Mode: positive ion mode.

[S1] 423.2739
mz:93.0704 ab:100.00 C7H9+
mz:81.0706 ab:89.60 C6H9+
mz:95.0860 ab:76.22 C7H11+
mz:97.0290 ab:57.42 C5H5O2+
mz:67.0551 ab:56.69 C5H7+
mz:121.1017 ab:50.98 C9H13+
mz:107.0860 ab:49.39 C8H11+
mz:261.2213 ab:49.29 C18H29O+
mz:79.0550 ab:44.41 C6H7+
mz:119.0854 ab:39.31 C9H11+
mz:127.0388 ab:35.11 C6H7O3+
mz:91.0549 ab:34.20 C7H7+
mz:109.1016 ab:30.00 C8H13+
mz:135.1170 ab:27.49 C10H15+
mz:105.0703 ab:26.10 C8H9+
mz:99.0446 ab:25.49 C5H7O2+
mz:133.1012 ab:24.80 C10H13+
mz:145.1011 ab:22.50 C11H13+
mz:131.0858 ab:21.90 C10H11+
mz:179.1429 ab:21.40 C12H19O+
mz:83.0863 ab:20.10 C6H11+
mz:55.0551 ab:18.60 C4H7+
mz:69.0707 ab:12.10 C5H9+
mz:69.0344 ab:12.00 C4H5O+
mz:357.2407 ab:11.30
mz:173.1328 ab:10.90 C13H17+
mz:71.0501 ab:10.50 C4H7O+
mz:81.0342 ab:10.30 C5H5O+
mz:159.1175 ab:10.10 C12H15+
mz:147.1171 ab:9.80 C11H15+
mz:109.0286 ab:9.60 C6H5O2+
mz:117.0699 ab:8.80 C9H9+
mz:161.1326 ab:8.80 C12H17+
mz:123.1173 ab:8.60 C9H15+
mz:339.2310 ab:8.00 C23H31O2+ (loss of CH8O4)
mz:175.1485 ab:7.80 C13H19+
Call: The ion is C24H39O6+. Collision energy 27.5.

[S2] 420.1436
mz:336.1227 ab:100.00 C20H18NO4+ (loss of C4H4O2)
mz:420.1438 ab:86.08 precursor
mz:322.1070 ab:50.98 C19H16NO4+ (loss of C5H6O2)
mz:321.0993 ab:36.01 C19H15NO4+•
mz:320.0916 ab:12.90 C19H14NO4+
mz:292.0962 ab:9.30 C18H14NO3+
mz:307.0831 ab:8.60
mz:306.0753 ab:4.40 C18H12NO4+
Call: The ion is C24H22NO6+. Collision energy 27.5.

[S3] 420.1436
mz:336.1227 ab:100.00 C20H18NO4+ (loss of C4H4O2)
mz:420.1438 ab:86.08 precursor
mz:322.1070 ab:50.98 C19H16NO4+ (loss of C5H6O2)
mz:321.0993 ab:36.01 C19H15NO4+•
mz:320.0916 ab:12.90 C19H14NO4+
mz:292.0962 ab:9.30 C18H14NO3+
mz:307.0831 ab:8.60
mz:306.0753 ab:4.40 C18H12NO4+
Call: The ion is C24H22NO6+. Collision energy 27.5.

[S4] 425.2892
mz:67.0551 ab:100.00 C5H7+
mz:81.0706 ab:93.90 C6H9+
mz:95.0860 ab:85.40 C7H11+
mz:93.0706 ab:59.52 C7H9+
mz:69.0706 ab:51.42 C5H9+
mz:407.2779 ab:48.39 C24H39O5+ (loss of H2O)
mz:109.1016 ab:43.70 C8H13+
mz:81.0342 ab:42.99 C5H5O+
mz:107.0858 ab:40.89 C8H11+
mz:69.0343 ab:40.60 C4H5O+
mz:91.0549 ab:35.60 C7H7+
mz:119.0853 ab:34.79 C9H11+
mz:371.2577 ab:33.30 C24H35O3+ (loss of 3 H2O)
mz:55.0551 ab:31.40 C4H7+
mz:83.0862 ab:31.10 C6H11+
mz:131.0859 ab:31.01 C10H11+
mz:79.0548 ab:30.69 C6H7+
mz:389.2708 ab:29.49
mz:105.0704 ab:17.50 C8H9+
mz:425.2887 ab:17.40 precursor
mz:133.1014 ab:16.30 C10H13+
mz:97.0291 ab:14.79 C5H5O2+
mz:97.1017 ab:14.60 C7H13+
mz:135.1161 ab:13.40 C10H15+
mz:322.3103 ab:13.40
mz:159.1165 ab:13.31 C12H15+
mz:57.0345 ab:12.70 C3H5O+
mz:149.1326 ab:12.10 C11H17+
mz:143.0858 ab:11.60 C11H11+
mz:145.1013 ab:11.50 C11H13+
mz:121.1018 ab:11.40 C9H13+
mz:85.0291 ab:11.30 C4H5O2+
mz:206.1748 ab:10.40
mz:291.2319 ab:9.90 C19H31O2+
mz:261.2199 ab:9.70
mz:161.1332 ab:9.30 C12H17+
Call: The ion is C24H41O6+. Collision energy 27.5.

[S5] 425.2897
mz:81.0706 ab:100.00 C6H9+
mz:95.0861 ab:96.09 C7H11+
mz:67.0551 ab:87.01 C5H7+
mz:407.2780 ab:74.80 C24H39O5+ (loss of H2O)
mz:81.0343 ab:69.82 C5H5O+
mz:93.0705 ab:54.59 C7H9+
mz:107.0859 ab:43.60 C8H11+
mz:425.2899 ab:41.89 precursor
mz:69.0707 ab:39.89 C5H9+
mz:79.0549 ab:39.60 C6H7+
mz:109.1018 ab:38.79 C8H13+
mz:389.2674 ab:37.70 C24H37O4+ (loss of 2 H2O)
mz:69.0344 ab:37.60 C4H5O+
mz:121.1015 ab:36.79 C9H13+
mz:371.2582 ab:35.69 C24H35O3+ (loss of 3 H2O)
mz:105.0701 ab:33.59 C8H9+
mz:119.0859 ab:32.59 C9H11+
mz:133.1014 ab:30.30 C10H13+
mz:131.0857 ab:29.71 C10H11+
mz:55.0551 ab:29.49 C4H7+
mz:91.0549 ab:27.59 C7H7+
mz:83.0863 ab:24.69 C6H11+
mz:135.1169 ab:24.19 C10H15+
mz:149.1329 ab:21.20 C11H17+
mz:97.0289 ab:20.80 C5H5O2+
mz:97.1017 ab:18.60 C7H13+
mz:145.1014 ab:17.80 C11H13+
mz:305.2474 ab:10.60 C20H33O2+
mz:85.0291 ab:10.30 C4H5O2+
mz:147.1170 ab:10.20 C11H15+
mz:261.2211 ab:10.20 C18H29O+
mz:95.0494 ab:10.10 C6H7O+
mz:57.0708 ab:10.00 C4H9+
mz:347.2572 ab:9.60 C22H35O3+ (loss of C2H6O3)
mz:117.0702 ab:9.20 C9H9+
mz:71.0864 ab:9.10 C5H11+
Call: The ion is C24H41O6+. Collision energy 27.5.

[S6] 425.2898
mz:67.0551 ab:100.00 C5H7+
mz:81.0706 ab:97.51 C6H9+
mz:95.0861 ab:96.78 C7H11+
mz:97.0290 ab:73.10 C5H5O2+
mz:284.1726 ab:59.18
mz:263.2370 ab:51.81 C18H31O+
mz:93.0704 ab:40.21 C7H9+
mz:109.1015 ab:34.91 C8H13+
mz:359.2572 ab:28.59 C23H35O3+ (loss of CH6O3)
mz:121.1018 ab:27.81 C9H13+
mz:283.1690 ab:27.59
mz:340.2357 ab:26.71
mz:107.0861 ab:26.20 C8H11+
mz:127.0390 ab:26.10 C6H7O3+
mz:79.0549 ab:24.60 C6H7+
mz:69.0709 ab:23.80 C5H9+
mz:99.0445 ab:23.10 C5H7O2+
mz:83.0862 ab:19.20 C6H11+
mz:331.2623 ab:18.99 C22H35O2+ (loss of C2H6O4)
mz:91.0548 ab:18.80 C7H7+
mz:55.0551 ab:18.60 C4H7+
mz:123.1171 ab:18.51 C9H15+
mz:81.0343 ab:17.60 C5H5O+
mz:133.1012 ab:17.10 C10H13+
mz:147.1169 ab:16.00 C11H15+
mz:105.0704 ab:15.20 C8H9+
mz:119.0859 ab:13.20 C9H11+
mz:135.1169 ab:13.20 C10H15+
mz:69.0342 ab:13.10 C4H5O+
mz:97.1018 ab:13.10 C7H13+
mz:57.0708 ab:12.60 C4H9+
mz:109.0286 ab:12.60 C6H5O2+
mz:161.1326 ab:11.60 C12H17+
mz:149.1323 ab:11.20 C11H17+
mz:261.2224 ab:7.40 C18H29O+
mz:245.2263 ab:7.20 C18H29+
Call: The ion is C24H41O6+. Collision energy 27.5.

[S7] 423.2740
mz:81.0707 ab:100.00 C6H9+
mz:109.1015 ab:82.18 C8H13+
mz:95.0861 ab:75.68 C7H11+
mz:107.0860 ab:73.10 C8H11+
mz:67.0551 ab:71.92 C5H7+
mz:93.0704 ab:64.60 C7H9+
mz:405.2631 ab:63.62 C24H37O5+ (loss of H2O)
mz:121.1017 ab:57.91 C9H13+
mz:119.0862 ab:54.39 C9H11+
mz:423.2750 ab:53.71 precursor
mz:105.0703 ab:47.61 C8H9+
mz:135.1167 ab:46.90 C10H15+
mz:91.0548 ab:46.80 C7H7+
mz:69.0708 ab:45.41 C5H9+
mz:145.1011 ab:44.90 C11H13+
mz:133.1009 ab:42.60 C10H13+
mz:79.0549 ab:37.70 C6H7+
mz:387.2513 ab:37.01
mz:69.0344 ab:34.79 C4H5O+
mz:147.1170 ab:34.40 C11H15+
mz:131.0854 ab:33.50 C10H11+
mz:83.0863 ab:30.91 C6H11+
mz:161.1326 ab:30.91 C12H17+
mz:55.0551 ab:30.49 C4H7+
mz:159.1167 ab:30.20 C12H15+
mz:81.0342 ab:28.91 C5H5O+
mz:187.1485 ab:27.71 C14H19+
mz:369.2418 ab:26.29 C24H33O3+ (loss of 3 H2O)
mz:173.1324 ab:25.10 C13H17+
mz:149.1328 ab:24.90 C11H17+
mz:124.0760 ab:24.30
mz:261.2217 ab:20.80 C18H29O+
mz:185.1328 ab:20.00 C14H17+
mz:85.0289 ab:19.70 C4H5O2+
mz:57.0344 ab:19.49 C3H5O+
mz:117.0701 ab:19.40 C9H9+
Call: The ion is C24H39O6+. Collision energy 27.5.

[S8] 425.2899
mz:81.0707 ab:100.00 C6H9+
mz:95.0861 ab:86.62 C7H11+
mz:67.0551 ab:76.90 C5H7+
mz:97.0289 ab:66.89 C5H5O2+
mz:263.2365 ab:66.02 C18H31O+
mz:109.1017 ab:45.51 C8H13+
mz:284.1731 ab:44.19
mz:93.0706 ab:31.10 C7H9+
mz:69.0707 ab:30.59 C5H9+
mz:107.0860 ab:26.10 C8H11+
mz:79.0551 ab:25.90 C6H7+
mz:83.0862 ab:25.00 C6H11+
mz:121.1012 ab:22.00 C9H13+
mz:340.2353 ab:21.70
mz:359.2591 ab:21.11 C23H35O3+ (loss of CH6O3)
mz:91.0547 ab:20.80 C7H7+
mz:127.0391 ab:20.00 C6H7O3+
mz:147.1170 ab:18.10 C11H15+
mz:123.1171 ab:17.80 C9H15+
mz:283.1694 ab:17.80
mz:133.1015 ab:17.60 C10H13+
mz:119.0858 ab:17.30 C9H11+
mz:69.0343 ab:17.20 C4H5O+
mz:55.0552 ab:16.20 C4H7+
mz:99.0444 ab:16.00 C5H7O2+
mz:105.0703 ab:15.10 C8H9+
mz:331.2639 ab:13.10 C22H35O2+ (loss of C2H6O4)
mz:341.2499 ab:12.30
mz:135.1171 ab:9.00 C10H15+
mz:109.0288 ab:8.20 C6H5O2+
mz:86.0971 ab:8.00
mz:261.2213 ab:7.20 C18H29O+
mz:245.2266 ab:6.70 C18H29+
mz:81.0342 ab:6.60 C5H5O+
mz:161.1323 ab:6.50 C12H17+
mz:131.0857 ab:6.40 C10H11+
Call: The ion is C24H41O6+. Collision energy 27.5.

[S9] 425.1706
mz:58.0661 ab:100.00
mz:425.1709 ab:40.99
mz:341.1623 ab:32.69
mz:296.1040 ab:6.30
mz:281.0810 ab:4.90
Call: Not annotated. Collision energy 27.5.

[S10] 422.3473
mz:422.3475 ab:100.00 precursor
mz:330.2997 ab:27.91 C19H40NO3+ (loss of C3H8O3)
mz:286.2739 ab:27.49 C17H36NO2+
mz:132.1019 ab:16.10 C6H14NO2+
mz:176.1282 ab:10.30 C8H18NO3+
mz:89.0604 ab:6.70
mz:334.1078 ab:5.00
mz:406.1655 ab:4.40
mz:72.0815 ab:3.80 C4H10N+
mz:100.0762 ab:3.70 C5H10NO+
mz:58.0659 ab:3.50 C3H8N+
mz:407.1743 ab:3.50
mz:392.1503 ab:2.70
mz:86.0604 ab:2.40 C4H8NO+
mz:87.0448 ab:1.60 C4H7O2+
mz:376.1554 ab:1.50
mz:378.1699 ab:1.50
mz:118.0863 ab:1.20 C5H12NO2+
mz:250.1658 ab:1.20 C11H24NO5+
mz:212.2377 ab:1.10
mz:404.3386 ab:1.10
mz:57.0707 ab:1.00
mz:112.0765 ab:0.90
mz:226.2526 ab:0.90
mz:254.1611 ab:0.90
mz:306.0771 ab:0.90
mz:390.1705 ab:0.90
Call: The ion is C22H48NO6+. Collision energy 27.5.

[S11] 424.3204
mz:283.1690 ab:100.00 C19H23O2+
mz:339.2316 ab:37.01 C23H31O2+ (loss of C5H11N)
mz:86.0971 ab:17.60 C5H12N+
mz:424.3204 ab:13.50 precursor
mz:175.1117 ab:10.40 C12H15O+
mz:147.1168 ab:9.40 C11H15+
mz:121.1015 ab:5.90 C9H13+
mz:57.0707 ab:3.60
Call: Likely formula C28H41NO2 ([M+H]+, ion C28H42NO2+). Collision energy 27.5.
Structure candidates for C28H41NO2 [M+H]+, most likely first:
  Cc1cc(C(c2cc(C)cc(C(C)(C)C)c2O)N2CCCCC2)c(O)c(C(C)(C)C)c1 (in silico) (15%)
  something else (85%)

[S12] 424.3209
mz:283.1691 ab:100.00 C19H23O2+
mz:339.2316 ab:40.89 C23H31O2+ (loss of C5H11N)
mz:86.0971 ab:18.99 C5H12N+
mz:424.3197 ab:14.70 precursor
mz:175.1118 ab:11.10 C12H15O+
mz:147.1167 ab:6.20 C11H15+
mz:121.1016 ab:6.10 C9H13+
mz:57.0708 ab:3.70
mz:133.1013 ab:3.50
mz:108.0447 ab:3.20
Call: The ion is C28H42NO2+. Collision energy 27.5.

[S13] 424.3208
mz:283.1692 ab:100.00 C19H23O2+
mz:339.2318 ab:41.60 C23H31O2+ (loss of C5H11N)
mz:86.0971 ab:16.60 C5H12N+
mz:424.3211 ab:14.00 precursor
mz:175.1118 ab:10.80 C12H15O+
mz:147.1168 ab:6.60 C11H15+
mz:121.1014 ab:4.70 C9H13+
mz:57.0709 ab:3.50
Call: The ion is C28H42NO2+. Collision energy 27.5.

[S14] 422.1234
mz:422.1232 ab:100.00 precursor
mz:174.0548 ab:10.80 C10H8NO2+
mz:320.0919 ab:7.90 C19H14NO4+
mz:364.0821 ab:7.40 C20H14NO6+ (loss of C3H6O)
mz:378.0968 ab:6.90 C21H16NO6+ (loss of C2H4O)
mz:334.1085 ab:6.40 C20H16NO4+ (loss of C3H4O3)
mz:348.0882 ab:5.70 C20H14NO5+ (loss of C3H6O2)
mz:190.0493 ab:5.40 C10H8NO3+
mz:188.0345 ab:4.90 C10H6NO3+
mz:406.0912 ab:4.60 C22H16NO7+ (loss of CH4)
mz:361.0938 ab:3.60 C21H15NO5+•
mz:362.1029 ab:3.30 C21H16NO5+ (loss of C2H4O2)
mz:376.1193 ab:2.60 C22H18NO5+ (loss of CH2O2)
mz:346.0697 ab:2.40
mz:392.0755 ab:2.20 C21H14NO7+ (loss of C2H6)
mz:360.0875 ab:1.50 C21H14NO5+ (loss of C2H6O2)
mz:173.0471 ab:1.40 C10H7NO2+•
mz:332.0914 ab:1.40 C20H14NO4+ (loss of C3H6O3)
mz:316.0965 ab:1.30 C20H14NO3+
mz:335.1131 ab:1.30
mz:147.0437 ab:1.20 C9H7O2+
mz:176.0702 ab:1.00 C10H10NO2+
mz:318.0765 ab:0.90 C19H12NO4+
mz:319.0847 ab:0.90
mz:389.0899 ab:0.90
mz:175.0630 ab:0.80
mz:218.0453 ab:0.80 C11H8NO4+
mz:292.0940 ab:0.80
mz:336.1220 ab:0.80 C20H18NO4+ (loss of C3H2O3)
mz:379.1033 ab:0.80
mz:388.0770 ab:0.80
mz:390.0996 ab:0.80
mz:110.0369 ab:0.70
mz:144.0441 ab:0.70 C9H6NO+
mz:79.0362 ab:0.60
mz:216.0239 ab:0.60
Call: The ion is C23H20NO7+. Collision energy 27.5.

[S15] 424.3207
mz:283.1689 ab:100.00 C19H23O2+
mz:339.2318 ab:39.31 C23H31O2+ (loss of C5H11N)
mz:86.0971 ab:20.30 C5H12N+
mz:424.3204 ab:12.60 precursor
mz:175.1116 ab:10.00 C12H15O+
mz:147.1168 ab:6.70 C11H15+
mz:121.1014 ab:6.30 C9H13+
mz:133.1012 ab:4.00 C10H13+
mz:57.0709 ab:3.20
Call: The ion is C28H42NO2+. Collision energy 27.5.

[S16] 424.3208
mz:283.1691 ab:100.00 C19H23O2+
mz:339.2317 ab:36.89 C23H31O2+ (loss of C5H11N)
mz:86.0971 ab:17.70 C5H12N+
mz:424.3209 ab:13.20 precursor
mz:175.1117 ab:11.20 C12H15O+
mz:147.1170 ab:6.40 C11H15+
mz:121.1014 ab:6.00 C9H13+
Call: The ion is C28H42NO2+. Collision energy 27.5.

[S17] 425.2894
mz:97.0289 ab:100.00 C5H5O2+
mz:81.0706 ab:86.18 C6H9+
mz:67.0551 ab:72.80 C5H7+
mz:95.0861 ab:72.12 C7H11+
mz:263.2367 ab:47.51 C18H31O+
mz:99.0446 ab:46.70 C5H7O2+
mz:109.1015 ab:35.89 C8H13+
mz:127.0393 ab:30.81 C6H7O3+
mz:93.0704 ab:25.61 C7H9+
mz:69.0708 ab:25.29 C5H9+
mz:145.0495 ab:20.10 C6H9O4+
mz:79.0550 ab:18.99 C6H7+
mz:284.1727 ab:18.60
mz:55.0552 ab:17.00 C4H7+
mz:83.0863 ab:16.10 C6H11+
mz:109.0288 ab:16.00 C6H5O2+
mz:123.1169 ab:16.00 C9H15+
mz:107.0859 ab:14.60 C8H11+
mz:121.1015 ab:12.81 C9H13+
mz:91.0547 ab:12.40 C7H7+
mz:97.1016 ab:11.80 C7H13+
mz:119.0856 ab:11.60 C9H11+
mz:135.1169 ab:11.10 C10H15+
mz:147.1170 ab:10.90 C11H15+
mz:283.1692 ab:10.80
mz:105.0703 ab:10.50 C8H9+
mz:425.2912 ab:10.40 precursor
mz:55.0187 ab:10.00 C3H3O+
mz:133.1014 ab:10.00 C10H13+
mz:340.2361 ab:9.70
mz:81.0343 ab:9.50 C5H5O+
mz:161.1324 ab:8.70 C12H17+
mz:69.0343 ab:8.40 C4H5O+
mz:73.0291 ab:8.40 C3H5O2+
mz:245.2269 ab:8.00 C18H29+
mz:149.1326 ab:7.90 C11H17+
Call: The ion is C24H41O6+. Collision energy 27.5.

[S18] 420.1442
mz:334.1071 ab:100.00 C20H16NO4+ (loss of C4H6O2)
mz:420.1433 ab:64.31 precursor
mz:319.0837 ab:44.70 C19H13NO4+•
mz:318.0759 ab:11.00 C19H12NO4+
mz:304.0602 ab:9.50 C18H10NO4+
mz:290.0818 ab:7.50 C18H12NO3+
mz:336.1234 ab:6.30 C20H18NO4+ (loss of C4H4O2)
mz:276.0656 ab:5.00 C17H10NO3+
mz:322.1068 ab:4.50 C19H16NO4+ (loss of C5H6O2)
Call: Precursor ion composition C24H22NO6+; no structure assigned. Collision energy 27.5.

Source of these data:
Study organism: Coptis chinensis
MS platform: Q Exactive
Study: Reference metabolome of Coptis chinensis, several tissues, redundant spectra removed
